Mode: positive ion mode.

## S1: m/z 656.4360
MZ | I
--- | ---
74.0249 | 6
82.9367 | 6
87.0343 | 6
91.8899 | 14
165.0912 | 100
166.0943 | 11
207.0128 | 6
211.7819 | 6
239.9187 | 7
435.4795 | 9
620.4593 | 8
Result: Not annotated. RT = 322 s

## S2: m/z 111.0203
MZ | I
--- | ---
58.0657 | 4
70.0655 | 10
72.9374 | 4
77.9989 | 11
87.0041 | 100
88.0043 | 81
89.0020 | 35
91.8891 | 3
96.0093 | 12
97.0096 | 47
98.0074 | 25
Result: Unknown. RT = 347 s

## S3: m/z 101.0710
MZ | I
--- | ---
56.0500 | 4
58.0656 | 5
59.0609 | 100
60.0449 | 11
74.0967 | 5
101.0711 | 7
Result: The ion is C4H9N2O+. RT = 449 s.
Peak formulas, by exact mass: 58.0656 C3H8N+ (loss of HNCO); 59.0609 C2H7N2+ (loss of C2H2O); 60.0449 C2H6NO+ (loss of C2H3N); 101.0711 C4H9N2O+ precursor

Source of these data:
Organism: Mus musculus
Instrument: Q Exactive
Study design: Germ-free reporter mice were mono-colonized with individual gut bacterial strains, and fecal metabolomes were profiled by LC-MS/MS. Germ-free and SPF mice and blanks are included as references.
Sample: material: feces
Study: Mono-Colonized GF Reporter Mice
